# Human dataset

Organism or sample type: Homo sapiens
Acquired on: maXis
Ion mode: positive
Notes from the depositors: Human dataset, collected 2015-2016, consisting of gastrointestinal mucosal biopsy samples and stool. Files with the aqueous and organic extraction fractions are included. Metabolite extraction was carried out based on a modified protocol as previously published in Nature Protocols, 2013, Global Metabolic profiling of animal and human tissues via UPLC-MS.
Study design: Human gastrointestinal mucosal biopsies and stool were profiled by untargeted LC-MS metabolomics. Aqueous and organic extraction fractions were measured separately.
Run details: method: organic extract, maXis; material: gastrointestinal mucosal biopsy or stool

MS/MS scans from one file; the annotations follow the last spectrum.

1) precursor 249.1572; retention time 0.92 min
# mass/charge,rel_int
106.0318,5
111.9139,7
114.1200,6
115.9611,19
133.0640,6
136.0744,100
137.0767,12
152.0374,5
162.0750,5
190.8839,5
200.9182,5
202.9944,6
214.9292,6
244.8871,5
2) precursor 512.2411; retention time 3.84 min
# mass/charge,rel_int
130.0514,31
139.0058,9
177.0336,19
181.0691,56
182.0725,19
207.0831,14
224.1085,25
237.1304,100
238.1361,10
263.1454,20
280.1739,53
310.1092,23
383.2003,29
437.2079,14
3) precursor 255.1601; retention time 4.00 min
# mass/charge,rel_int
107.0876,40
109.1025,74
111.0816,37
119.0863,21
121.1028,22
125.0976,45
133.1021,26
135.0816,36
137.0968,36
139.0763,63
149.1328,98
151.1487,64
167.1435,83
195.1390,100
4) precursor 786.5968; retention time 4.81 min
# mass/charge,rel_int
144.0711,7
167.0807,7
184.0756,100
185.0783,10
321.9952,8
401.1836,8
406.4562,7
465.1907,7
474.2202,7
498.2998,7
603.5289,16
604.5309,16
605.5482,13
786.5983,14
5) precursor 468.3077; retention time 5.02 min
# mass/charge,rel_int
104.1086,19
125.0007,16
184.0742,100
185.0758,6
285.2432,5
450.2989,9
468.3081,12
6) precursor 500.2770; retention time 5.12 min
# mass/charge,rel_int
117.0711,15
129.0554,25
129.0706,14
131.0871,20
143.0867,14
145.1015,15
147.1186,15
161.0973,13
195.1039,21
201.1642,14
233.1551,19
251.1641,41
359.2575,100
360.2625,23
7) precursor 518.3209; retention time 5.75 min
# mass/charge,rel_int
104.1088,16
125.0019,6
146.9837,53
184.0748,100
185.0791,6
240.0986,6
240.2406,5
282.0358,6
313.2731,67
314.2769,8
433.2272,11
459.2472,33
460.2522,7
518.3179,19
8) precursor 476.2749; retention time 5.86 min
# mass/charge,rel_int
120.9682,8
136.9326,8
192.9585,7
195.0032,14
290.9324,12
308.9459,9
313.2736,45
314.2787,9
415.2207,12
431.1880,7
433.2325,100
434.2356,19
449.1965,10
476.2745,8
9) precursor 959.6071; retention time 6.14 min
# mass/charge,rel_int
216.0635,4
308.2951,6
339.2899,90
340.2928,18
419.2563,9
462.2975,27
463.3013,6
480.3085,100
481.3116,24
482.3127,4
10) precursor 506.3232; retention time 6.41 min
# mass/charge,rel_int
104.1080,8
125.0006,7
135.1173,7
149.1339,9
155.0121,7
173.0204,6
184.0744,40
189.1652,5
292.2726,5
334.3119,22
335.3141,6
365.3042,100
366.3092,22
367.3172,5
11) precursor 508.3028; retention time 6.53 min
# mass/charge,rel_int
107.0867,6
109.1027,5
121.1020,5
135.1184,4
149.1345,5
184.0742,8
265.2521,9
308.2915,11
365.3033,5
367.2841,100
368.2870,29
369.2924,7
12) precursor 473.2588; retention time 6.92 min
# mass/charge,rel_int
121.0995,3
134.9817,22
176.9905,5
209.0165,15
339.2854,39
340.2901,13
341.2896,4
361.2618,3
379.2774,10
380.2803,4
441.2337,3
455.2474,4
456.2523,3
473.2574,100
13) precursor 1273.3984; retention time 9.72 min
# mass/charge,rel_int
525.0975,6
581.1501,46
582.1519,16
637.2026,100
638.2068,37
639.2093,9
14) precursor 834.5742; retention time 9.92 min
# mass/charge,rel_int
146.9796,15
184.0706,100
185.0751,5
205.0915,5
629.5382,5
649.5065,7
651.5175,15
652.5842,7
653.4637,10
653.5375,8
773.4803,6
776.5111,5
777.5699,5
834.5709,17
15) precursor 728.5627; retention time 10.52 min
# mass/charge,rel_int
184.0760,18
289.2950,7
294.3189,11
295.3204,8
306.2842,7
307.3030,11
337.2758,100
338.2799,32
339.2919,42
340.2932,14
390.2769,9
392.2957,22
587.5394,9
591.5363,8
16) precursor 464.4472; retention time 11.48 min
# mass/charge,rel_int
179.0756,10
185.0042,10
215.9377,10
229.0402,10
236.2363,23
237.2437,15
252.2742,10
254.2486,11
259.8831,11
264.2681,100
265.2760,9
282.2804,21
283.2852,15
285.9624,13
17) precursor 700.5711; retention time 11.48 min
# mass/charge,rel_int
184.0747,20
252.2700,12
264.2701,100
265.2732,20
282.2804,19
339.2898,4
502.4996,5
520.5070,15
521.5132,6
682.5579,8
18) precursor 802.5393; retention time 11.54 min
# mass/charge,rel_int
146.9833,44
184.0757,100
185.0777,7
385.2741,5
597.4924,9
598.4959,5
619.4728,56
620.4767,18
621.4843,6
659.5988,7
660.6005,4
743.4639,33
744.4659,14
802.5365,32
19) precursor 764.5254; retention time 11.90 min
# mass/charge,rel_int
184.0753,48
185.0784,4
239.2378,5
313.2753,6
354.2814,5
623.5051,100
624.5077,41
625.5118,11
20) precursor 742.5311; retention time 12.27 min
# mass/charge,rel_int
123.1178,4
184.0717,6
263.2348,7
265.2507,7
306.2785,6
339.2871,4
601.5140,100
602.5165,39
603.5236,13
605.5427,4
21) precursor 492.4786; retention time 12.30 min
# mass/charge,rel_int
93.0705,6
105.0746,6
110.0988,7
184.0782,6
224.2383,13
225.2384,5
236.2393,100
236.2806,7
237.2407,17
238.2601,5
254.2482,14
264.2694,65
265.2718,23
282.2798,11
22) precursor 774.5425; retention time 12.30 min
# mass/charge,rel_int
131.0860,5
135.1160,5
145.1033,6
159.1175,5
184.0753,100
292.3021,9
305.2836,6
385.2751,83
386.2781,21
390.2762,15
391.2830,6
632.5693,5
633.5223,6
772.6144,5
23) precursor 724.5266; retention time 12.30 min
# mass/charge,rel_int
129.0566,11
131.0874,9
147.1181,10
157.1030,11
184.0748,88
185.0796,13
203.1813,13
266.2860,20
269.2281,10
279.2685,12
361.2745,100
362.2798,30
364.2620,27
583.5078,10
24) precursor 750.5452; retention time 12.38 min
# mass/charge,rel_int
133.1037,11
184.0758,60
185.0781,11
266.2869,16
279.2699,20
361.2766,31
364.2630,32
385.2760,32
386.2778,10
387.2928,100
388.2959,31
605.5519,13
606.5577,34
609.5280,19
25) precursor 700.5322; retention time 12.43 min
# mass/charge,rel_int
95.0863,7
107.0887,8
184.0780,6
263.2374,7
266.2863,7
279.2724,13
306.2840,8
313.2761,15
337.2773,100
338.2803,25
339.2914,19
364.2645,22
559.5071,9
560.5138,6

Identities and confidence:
1 (249.1572): The ion is C12H22N2NaO2+. Another ion of the same compound would help confirm this. Confidence 0.92.
Fragment ions: m/z 133.0640 C9H9O+ | m/z 136.0744 C8H10NO+
2 (512.2411): C24H38N3O7S+; most likely C24H37N3O7S as [M+H]+. No structure assigned. Class: Carboxylic acids and derivatives.
Fragment ions: m/z 139.0058 C3H7O4S+ | m/z 207.0831 C12H15OS+ | m/z 224.1085 C12H18NOS+ | m/z 237.1304 C14H21OS+ | m/z 263.1454 C16H23OS+ | m/z 310.1092 C15H20NO4S+ | m/z 383.2003 C19H31N2O4S+ | m/z 437.2079 C22H33N2O5S+
Ranked candidates for C24H37N3O7S [M+H]+: CC(C)(C)c1cc(SCC(NC(=O)CCC(N)C(=O)O)C(=O)NCC(=O)O)cc(C(C)(C)C)c1O (in silico), p=23% | not listed, p=77%
3 (255.1601): The ion is C14H23O4+.
Fragment ions: m/z 119.0863 C9H11+ | m/z 133.1021 C10H13+ | m/z 137.0968 C9H13O+ | m/z 139.0763 C8H11O2+ | m/z 149.1328 C11H17+ | m/z 151.1487 C11H19+ | m/z 167.1435 C11H19O+ | m/z 195.1390 C12H19O2+
4 (786.5968): The ion is C44H85NO8P+. Class: Glycerophospholipids.
Fragment ions: m/z 184.0756 C12H10NO+ | m/z 401.1836 C23H30O4P+ | m/z 604.5309 C38H70NO4+ | m/z 605.5482 C39H73O4+ | m/z 786.5983 C44H85NO8P+ precursor
5 (468.3077): The ion is C22H47NO7P+. Class: Glycerophospholipids. Confidence 1.00.
Fragment ions: m/z 125.0007 C2H6O4P+ | m/z 285.2432 C17H33O3+ | m/z 450.2989 C22H45NO6P+ | m/z 468.3081 C22H47NO7P+ precursor
6 (500.2770): LPE 20:5, C25H42NO7P, [M+H]+; lysophosphatidylethanolamine by its class-specific fragments. The chain is known only by its carbons and double bonds.
Fragment ions: m/z 129.0554 C6H9O3+ | m/z 129.0706 C10H9+ | m/z 145.1015 C11H13+ | m/z 201.1642 C15H21+ | m/z 251.1641 C15H23O3+ | m/z 359.2575 C23H35O3+
7 (518.3209): The ion is C24H50NNaO7P+. Class: Glycerophospholipids.
Fragment ions: m/z 146.9837 C4H4O4P+ | m/z 184.0748 C12H10NO+ | m/z 313.2731 C19H37O3+ | m/z 459.2472 C21H41NaO7P+ | m/z 518.3179 C24H50NNaO7P+ precursor
8 (476.2749): Tentative: LPE 16:0 (C21H44NO7P, [M+Na]+). Belongs to lysophosphatidylethanolamine.
Fragment ions: m/z 120.9682 C2H2O4P+ | m/z 313.2736 C19H37O3+ | m/z 415.2207 C19H37NaO6P+ | m/z 433.2325 C19H39NaO7P+ | m/z 476.2745 C21H44NNaO7P+ precursor
9 (959.6071): The ion is C46H93N2O14P2+. Class: Glycerophospholipids.
Fragment ions: m/z 308.2951 C20H38NO+
10 (506.3232): The ion is C25H49NO7P+. Class: Glycerophospholipids. Confidence 0.99.
Fragment ions: m/z 104.1080 C5H14NO+ | m/z 125.0006 C2H6O4P+ | m/z 135.1173 C10H15+ | m/z 173.0204 C3H10O6P+ | m/z 184.0744 C12H10NO+ | m/z 334.3119 C22H40NO+ | m/z 365.3042 C23H41O3+ | m/z 367.3172 C23H43O3+
11 (508.3028): The ion is C24H47NO8P+. Class: Glycerophospholipids.
Fragment ions: m/z 121.1020 C9H13+ | m/z 265.2521 C18H33O+ | m/z 308.2915 C20H38NO+ | m/z 365.3033 C23H41O3+ | m/z 367.2841 C22H39O4+
12 (473.2588): Unassigned.
13 (1273.3984): Unassigned.
14 (834.5742): Unknown.
15 (728.5627): The ion is C41H79NO7P+. Class: Glycerophospholipids. Confidence 0.98.
Fragment ions: m/z 184.0760 C12H10NO+ | m/z 392.2957 C27H38NO+ | m/z 587.5394 C39H71O3+ | m/z 591.5363 C38H71O4+
16 (464.4472): Lipid: Cer 18:1;O2/12:0 (C30H59NO3, [M+H-H2O]+).
Fragment ions: m/z 236.2363 C16H30N+ | m/z 254.2486 C16H32NO+ | m/z 264.2681 C18H34N+ | m/z 282.2804 C18H36NO+
17 (700.5711): HexCer 18:1;O2/16:0, C40H77NO8, [M+H]+; hexosylceramide by its class-specific fragments.
Fragment ions: m/z 252.2700 C17H34N+ | m/z 282.2804 C18H36NO+ | m/z 339.2898 C21H39O3+ | m/z 502.4996 C34H64NO+ | m/z 520.5070 C34H66NO2+ | m/z 682.5579 C40H76NO7+
18 (802.5393): The ion is C44H78NNaO8P+. Class: Glycerophospholipids. Confidence 0.94.
Fragment ions: m/z 146.9833 C4H4O4P+ | m/z 184.0757 C12H10NO+ | m/z 385.2741 C25H37O3+ | m/z 743.4639 C41H69NaO8P+ | m/z 802.5365 C44H78NNaO8P+ precursor
19 (764.5254): The ion is C43H75NO8P+. Class: Glycerophospholipids. Confidence 0.99.
Fragment ions: m/z 184.0753 C12H10NO+ | m/z 239.2378 C16H31O+ | m/z 623.5051 C41H67O4+
20 (742.5311): The ion is C41H77NO8P+. Class: Glycerophospholipids. Confidence 1.00.
Fragment ions: m/z 123.1178 C9H15+ | m/z 184.0717 C5H15NO4P+ | m/z 263.2348 C18H31O+ | m/z 265.2507 C18H33O+ | m/z 306.2785 C20H36NO+ | m/z 339.2871 C21H39O3+ | m/z 601.5140 C39H69O4+
21 (492.4786): [M+H-H2O]+ of Cer 32:1;O2, C32H63NO3 (rule-based lipid annotation).
Fragment ions: m/z 93.0705 C7H9+ | m/z 224.2383 C15H30N+ | m/z 254.2482 C16H32NO+ | m/z 264.2694 C18H34N+ | m/z 282.2798 C18H36NO+
22 (774.5425): The ion is C45H77NO7P+. Class: Glycerophospholipids. Confidence 1.00.
Fragment ions: m/z 131.0860 C10H11+ | m/z 135.1160 C10H15+ | m/z 159.1175 C12H15+ | m/z 184.0753 C12H10NO+ | m/z 305.2836 C21H37O+ | m/z 391.2830 C24H39O4+ | m/z 632.5693 C44H74NO+ | m/z 633.5223 C43H69O3+
23 (724.5266): The ion is C41H75NO7P+. Class: Glycerophospholipids.
Fragment ions: m/z 184.0748 C12H10NO+ | m/z 279.2685 C19H35O+ | m/z 361.2745 C23H37O3+ | m/z 583.5078 C39H67O3+
24 (750.5452): The ion is C43H77NO7P+. Class: Glycerophospholipids.
Fragment ions: m/z 184.0758 C12H10NO+ | m/z 279.2699 C19H35O+ | m/z 606.5577 C42H72NO+
25 (700.5322): The ion is C39H75NO7P+. Class: Glycerophospholipids.
Fragment ions: m/z 95.0863 C7H11+ | m/z 263.2374 C18H31O+ | m/z 364.2645 C25H34NO+ | m/z 559.5071 C37H67O3+ | m/z 560.5138 C33H71NO3P+
